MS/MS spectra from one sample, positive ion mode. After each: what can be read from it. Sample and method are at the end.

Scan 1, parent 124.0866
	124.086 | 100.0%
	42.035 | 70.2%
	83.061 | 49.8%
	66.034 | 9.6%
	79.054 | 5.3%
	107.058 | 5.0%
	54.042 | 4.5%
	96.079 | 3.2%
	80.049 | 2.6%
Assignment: Ion formula C6H10N3+; adduct and structure open. Retention 6 s.
Annotated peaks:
- m/z 42.035 C2H4N+ (loss of C4H6N2)
- m/z 66.034 C4H4N+ (loss of C2H6N2)
- m/z 83.061 C4H7N2+ (loss of C2H3N)
- m/z 124.086 precursor

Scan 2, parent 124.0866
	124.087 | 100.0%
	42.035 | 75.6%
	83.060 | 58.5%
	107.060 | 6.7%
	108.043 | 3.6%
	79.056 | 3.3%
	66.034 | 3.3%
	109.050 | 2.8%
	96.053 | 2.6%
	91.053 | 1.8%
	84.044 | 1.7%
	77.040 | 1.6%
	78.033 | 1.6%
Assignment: Ion formula C6H10N3+; adduct and structure open. Retention 75 s.
Annotated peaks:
- m/z 42.035 C2H4N+ (loss of C4H6N2)
- m/z 66.034 C4H4N+ (loss of C2H6N2)
- m/z 83.060 C4H7N2+ (loss of C2H3N)
- m/z 107.060 C6H7N2+ (loss of NH3)
- m/z 124.087 precursor

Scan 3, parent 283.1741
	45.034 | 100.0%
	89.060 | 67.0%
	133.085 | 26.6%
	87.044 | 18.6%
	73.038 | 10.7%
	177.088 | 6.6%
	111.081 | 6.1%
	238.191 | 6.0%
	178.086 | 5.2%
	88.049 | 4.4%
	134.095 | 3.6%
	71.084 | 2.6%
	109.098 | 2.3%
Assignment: Hexaethylene glycol, OCCOCCOCCOCCOCCOCCO or a close isomer (C12H26O7, [M+H]+). Retention 13 s.
Chance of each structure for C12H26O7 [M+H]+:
- 0.47 Hexaethylene glycol, OCCOCCOCCOCCOCCOCCO
- 0.53 other
Annotated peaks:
- m/z 45.034 C2H5O+
- m/z 87.044 C4H7O2+
- m/z 89.060 C4H9O2+
- m/z 111.081 C7H11O+
- m/z 133.085 C6H13O3+

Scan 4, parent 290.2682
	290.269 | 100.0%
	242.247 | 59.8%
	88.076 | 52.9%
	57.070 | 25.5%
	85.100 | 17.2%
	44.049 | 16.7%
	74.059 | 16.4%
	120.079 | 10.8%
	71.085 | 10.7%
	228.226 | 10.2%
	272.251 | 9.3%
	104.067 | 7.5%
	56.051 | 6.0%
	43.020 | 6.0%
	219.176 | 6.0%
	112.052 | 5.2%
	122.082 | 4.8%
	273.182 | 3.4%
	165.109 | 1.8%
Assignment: Ion formula C16H36NO3+; adduct and structure open. Retention 22 s.
Chance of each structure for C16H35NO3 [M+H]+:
- 0.52 N,N-bis(2-hydroxyethyl)dodecan-1-amine oxide, CCCCCCCCCCCC[N+]([O-])(CCO)CCO
- 0.48 other
Annotated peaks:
- m/z 44.049 C2H6N+
- m/z 57.070 C4H9+
- m/z 71.085 C5H11+
- m/z 74.059 C3H8NO+
- m/z 85.100 C6H13+
- m/z 88.076 C4H10NO+
- m/z 242.247 C15H32NO+ (loss of CH4O2)
- m/z 290.269 precursor

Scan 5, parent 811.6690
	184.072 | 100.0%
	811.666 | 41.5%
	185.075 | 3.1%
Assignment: Lipid: SM 42:3;O2 (C47H91N2O6P, [M+H]+). Retention 71 s.
Annotated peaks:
- m/z 184.072 C5H15NO4P+
- m/z 811.666 precursor

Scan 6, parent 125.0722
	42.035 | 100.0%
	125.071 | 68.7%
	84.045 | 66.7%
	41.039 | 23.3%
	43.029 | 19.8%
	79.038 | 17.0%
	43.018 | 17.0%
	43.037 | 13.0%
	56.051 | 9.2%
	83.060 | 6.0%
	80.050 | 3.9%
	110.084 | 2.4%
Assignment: Ion formula C6H9N2O+; adduct and structure open. Retention 28 s.
Annotated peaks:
- m/z 41.039 C3H5+ (loss of C3H4N2O)
- m/z 42.035 C2H4N+ (loss of C4H5NO)
- m/z 43.018 C2H3O+ (loss of C4H6N2)
- m/z 83.060 C4H7N2+ (loss of C2H2O)
- m/z 84.045 C4H6NO+ (loss of C2H3N)
- m/z 125.071 precursor

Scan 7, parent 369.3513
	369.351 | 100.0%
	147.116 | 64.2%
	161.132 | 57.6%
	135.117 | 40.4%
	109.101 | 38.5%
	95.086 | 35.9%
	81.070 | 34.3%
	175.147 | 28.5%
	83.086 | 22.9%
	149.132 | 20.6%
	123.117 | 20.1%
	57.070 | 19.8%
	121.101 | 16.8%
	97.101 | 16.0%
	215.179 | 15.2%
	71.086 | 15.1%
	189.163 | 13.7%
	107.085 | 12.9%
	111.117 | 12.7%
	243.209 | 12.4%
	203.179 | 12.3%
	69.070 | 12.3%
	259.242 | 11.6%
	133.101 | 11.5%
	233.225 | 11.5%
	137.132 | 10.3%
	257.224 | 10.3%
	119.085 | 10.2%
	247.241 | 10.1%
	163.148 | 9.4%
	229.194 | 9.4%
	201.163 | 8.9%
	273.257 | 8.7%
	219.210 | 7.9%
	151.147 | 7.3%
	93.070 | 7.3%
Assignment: Ion formula C27H45+; adduct and structure open. Class: Steroids and steroid derivatives. Retention 53 s.
Annotated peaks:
- m/z 57.070 C4H9+
- m/z 69.070 C5H9+
- m/z 71.086 C5H11+
- m/z 81.070 C6H9+
- m/z 83.086 C6H11+
- m/z 93.070 C7H9+
- m/z 95.086 C7H11+
- m/z 97.101 C7H13+
- m/z 107.085 C8H11+
- m/z 109.101 C8H13+
- m/z 111.117 C8H15+
- m/z 119.085 C9H11+
- m/z 121.101 C9H13+
- m/z 123.117 C9H15+
- m/z 133.101 C10H13+
- m/z 135.117 C10H15+
- m/z 137.132 C10H17+
- m/z 147.116 C11H15+
- m/z 149.132 C11H17+
- m/z 151.147 C11H19+
- m/z 161.132 C12H17+
- m/z 163.148 C12H19+
- m/z 175.147 C13H19+
- m/z 189.163 C14H21+
- m/z 201.163 C15H21+
- m/z 203.179 C15H23+
- m/z 215.179 C16H23+
- m/z 219.210 C16H27+
- m/z 229.194 C17H25+
- m/z 233.225 C17H29+
- m/z 243.209 C18H27+
- m/z 247.241 C18H31+
- m/z 257.224 C19H29+
- m/z 259.242 C19H31+
- m/z 273.257 C20H33+ (loss of C7H12)
- m/z 369.351 precursor

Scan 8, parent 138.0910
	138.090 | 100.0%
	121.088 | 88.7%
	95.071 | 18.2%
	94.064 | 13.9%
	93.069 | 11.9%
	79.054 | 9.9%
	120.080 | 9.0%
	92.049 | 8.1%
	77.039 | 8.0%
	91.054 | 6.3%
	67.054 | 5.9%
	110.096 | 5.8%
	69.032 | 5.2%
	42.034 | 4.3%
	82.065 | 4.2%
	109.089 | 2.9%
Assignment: Ion C8H12NO+, likely [M+H]+ of C8H11NO; structure open. Retention 9 s.
Chance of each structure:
- 0.25 2,4,6-Trimethylpyridine 1-oxide, Cc1cc(C)[n+]([O-])c(C)c1 as [M+H]+
- 0.13 1-hydroxy-2,4,5-trimethylpyridin-1-ium, Cc1cc(C)[n+](O)cc1C as [M]+
- 0.09 1-hydroxy-2,3,6-trimethylpyridin-1-ium, Cc1ccc(C)[n+](O)c1C as [M]+
- 0.07 1-hydroxy-2,3,4-trimethylpyridin-1-ium, Cc1cc[n+](O)c(C)c1C as [M]+
- 0.04 2,3,5-trimethyl-1-oxidopyridin-1-ium, Cc1cc(C)c(C)[n+]([O-])c1 as [M+H]+
- 0.42 other
Annotated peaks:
- m/z 42.034 C2H4N+ (loss of C6H8O)
- m/z 67.054 C5H7+ (loss of C3H5NO)
- m/z 77.039 C6H5+ (loss of C2H7NO)
- m/z 79.054 C6H7+ (loss of C2H5NO)
- m/z 82.065 C5H8N+ (loss of C3H4O)
- m/z 91.054 C7H7+ (loss of CH5NO)
- m/z 92.049 C6H6N+ (loss of C2H6O)
- m/z 93.069 C7H9+ (loss of CH3NO)
- m/z 110.096 C7H12N+ (loss of CO)
- m/z 120.080 C8H10N+ (loss of H2O)
- m/z 121.088 C8H11N+•
- m/z 138.090 precursor

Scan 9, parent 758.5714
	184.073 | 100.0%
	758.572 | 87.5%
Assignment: Ion C42H81NO8P+, likely [M+H]+ of C42H80NO8P; structure open. Retention 64 s.
Annotated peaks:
- m/z 184.073 C5H15NO4P+
- m/z 758.572 precursor

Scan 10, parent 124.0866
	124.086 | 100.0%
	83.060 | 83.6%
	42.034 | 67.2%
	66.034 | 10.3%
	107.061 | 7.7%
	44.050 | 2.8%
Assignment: Ion formula C6H10N3+; adduct and structure open. Retention 39 s.
Annotated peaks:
- m/z 42.034 C2H4N+ (loss of C4H6N2)
- m/z 66.034 C4H4N+ (loss of C2H6N2)
- m/z 83.060 C4H7N2+ (loss of C2H3N)
- m/z 107.061 C6H7N2+ (loss of NH3)
- m/z 124.086 precursor

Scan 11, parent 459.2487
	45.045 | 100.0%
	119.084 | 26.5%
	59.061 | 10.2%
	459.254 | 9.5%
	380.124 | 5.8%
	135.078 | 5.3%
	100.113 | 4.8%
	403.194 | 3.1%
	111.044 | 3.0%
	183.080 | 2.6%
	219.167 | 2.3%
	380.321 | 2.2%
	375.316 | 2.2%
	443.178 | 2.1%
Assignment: Not annotated. Retention 15 s.

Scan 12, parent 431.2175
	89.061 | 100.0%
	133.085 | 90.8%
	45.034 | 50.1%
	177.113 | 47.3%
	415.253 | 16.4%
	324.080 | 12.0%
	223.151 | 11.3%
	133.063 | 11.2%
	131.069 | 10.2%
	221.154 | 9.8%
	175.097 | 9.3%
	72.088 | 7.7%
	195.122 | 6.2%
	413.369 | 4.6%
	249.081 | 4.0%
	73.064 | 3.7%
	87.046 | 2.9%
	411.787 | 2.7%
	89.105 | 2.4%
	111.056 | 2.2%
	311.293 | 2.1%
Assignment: Unknown. Retention 63 s.

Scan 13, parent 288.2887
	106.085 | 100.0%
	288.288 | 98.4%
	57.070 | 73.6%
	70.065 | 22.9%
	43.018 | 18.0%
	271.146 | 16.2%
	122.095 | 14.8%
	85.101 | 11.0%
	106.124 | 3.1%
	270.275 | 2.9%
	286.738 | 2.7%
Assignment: Ion formula C17H38NO2+; adduct and structure open. Retention 23 s.
Annotated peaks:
- m/z 43.018 C2H3O+
- m/z 57.070 C4H9+
- m/z 85.101 C6H13+
- m/z 288.288 precursor

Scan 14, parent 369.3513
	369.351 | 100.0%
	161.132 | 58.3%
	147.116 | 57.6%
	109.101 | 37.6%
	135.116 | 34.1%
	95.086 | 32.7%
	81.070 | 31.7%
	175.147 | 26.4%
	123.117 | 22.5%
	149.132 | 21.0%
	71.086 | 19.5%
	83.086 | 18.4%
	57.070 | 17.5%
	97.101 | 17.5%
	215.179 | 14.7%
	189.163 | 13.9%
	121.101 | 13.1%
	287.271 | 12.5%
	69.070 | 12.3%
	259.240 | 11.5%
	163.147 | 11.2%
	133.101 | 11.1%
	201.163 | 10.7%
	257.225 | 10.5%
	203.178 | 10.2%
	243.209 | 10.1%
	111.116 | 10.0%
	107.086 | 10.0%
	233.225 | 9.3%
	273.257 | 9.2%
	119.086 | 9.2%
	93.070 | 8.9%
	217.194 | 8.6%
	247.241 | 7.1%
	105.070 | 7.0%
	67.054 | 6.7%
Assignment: Ion formula C27H45+; adduct and structure open. Retention 55 s.
Annotated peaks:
- m/z 57.070 C4H9+
- m/z 67.054 C5H7+
- m/z 69.070 C5H9+
- m/z 71.086 C5H11+
- m/z 81.070 C6H9+
- m/z 83.086 C6H11+
- m/z 93.070 C7H9+
- m/z 95.086 C7H11+
- m/z 97.101 C7H13+
- m/z 105.070 C8H9+
- m/z 107.086 C8H11+
- m/z 109.101 C8H13+
- m/z 111.116 C8H15+
- m/z 119.086 C9H11+
- m/z 121.101 C9H13+
- m/z 123.117 C9H15+
- m/z 133.101 C10H13+
- m/z 135.116 C10H15+
- m/z 147.116 C11H15+
- m/z 149.132 C11H17+
- m/z 161.132 C12H17+
- m/z 163.147 C12H19+
- m/z 175.147 C13H19+
- m/z 189.163 C14H21+
- m/z 201.163 C15H21+
- m/z 203.178 C15H23+
- m/z 215.179 C16H23+
- m/z 217.194 C16H25+
- m/z 233.225 C17H29+
- m/z 243.209 C18H27+
- m/z 247.241 C18H31+
- m/z 257.225 C19H29+
- m/z 259.240 C19H31+
- m/z 273.257 C20H33+ (loss of C7H12)
- m/z 369.351 precursor

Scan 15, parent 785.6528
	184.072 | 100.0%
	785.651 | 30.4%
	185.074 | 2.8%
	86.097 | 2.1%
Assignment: SM 40:2;O2, C45H89N2O6P, [M+H]+; sphingomyelin by its class-specific fragments. Retention 71 s.
Annotated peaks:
- m/z 184.072 C5H15NO4P+
- m/z 785.651 precursor

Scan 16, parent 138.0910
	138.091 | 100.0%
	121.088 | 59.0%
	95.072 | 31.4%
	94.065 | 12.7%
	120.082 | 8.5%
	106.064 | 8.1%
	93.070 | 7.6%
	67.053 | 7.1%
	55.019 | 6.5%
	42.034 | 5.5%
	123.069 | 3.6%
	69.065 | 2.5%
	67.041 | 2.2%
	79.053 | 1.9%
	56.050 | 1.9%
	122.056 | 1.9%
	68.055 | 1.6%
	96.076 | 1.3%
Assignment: Ion C8H12NO+, likely [M+H]+ of C8H11NO; structure open. Retention 45 s.
Chance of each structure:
- 0.25 2,4,6-Trimethylpyridine 1-oxide, Cc1cc(C)[n+]([O-])c(C)c1 as [M+H]+
- 0.13 1-hydroxy-2,4,5-trimethylpyridin-1-ium, Cc1cc(C)[n+](O)cc1C as [M]+
- 0.09 1-hydroxy-2,3,6-trimethylpyridin-1-ium, Cc1ccc(C)[n+](O)c1C as [M]+
- 0.07 1-hydroxy-2,3,4-trimethylpyridin-1-ium, Cc1cc[n+](O)c(C)c1C as [M]+
- 0.04 2,3,5-trimethyl-1-oxidopyridin-1-ium, Cc1cc(C)c(C)[n+]([O-])c1 as [M+H]+
- 0.42 other
Annotated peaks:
- m/z 42.034 C2H4N+ (loss of C6H8O)
- m/z 55.019 C3H3O+ (loss of C5H9N)
- m/z 93.070 C7H9+ (loss of CH3NO)
- m/z 94.065 C6H8N+ (loss of C2H4O)
- m/z 121.088 C8H11N+•
- m/z 138.091 precursor

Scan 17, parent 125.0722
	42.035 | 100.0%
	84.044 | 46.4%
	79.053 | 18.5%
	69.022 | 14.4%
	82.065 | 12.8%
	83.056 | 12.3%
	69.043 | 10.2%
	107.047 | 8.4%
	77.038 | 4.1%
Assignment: Ion formula C6H9N2O+; adduct and structure open. Retention 23 s.
Annotated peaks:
- m/z 42.035 C2H4N+ (loss of C4H5NO)
- m/z 82.065 C5H8N+ (loss of HNCO)
- m/z 84.044 C4H6NO+ (loss of C2H3N)

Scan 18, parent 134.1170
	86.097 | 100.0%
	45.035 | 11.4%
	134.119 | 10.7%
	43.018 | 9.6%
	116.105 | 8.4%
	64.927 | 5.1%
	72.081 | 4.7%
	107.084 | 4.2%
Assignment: Ion C6H16NO2+, likely [M+H]+ of C6H15NO2; structure open. Retention 26 s.
Annotated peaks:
- m/z 43.018 C2H3O+ (loss of C4H13NO)
- m/z 72.081 C4H10N+ (loss of C2H6O2)
- m/z 86.097 C5H12N+ (loss of CH4O2)

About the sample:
Organism: Homo sapiens
Acquired on: 6545 Q-TOF LC/MS
Title: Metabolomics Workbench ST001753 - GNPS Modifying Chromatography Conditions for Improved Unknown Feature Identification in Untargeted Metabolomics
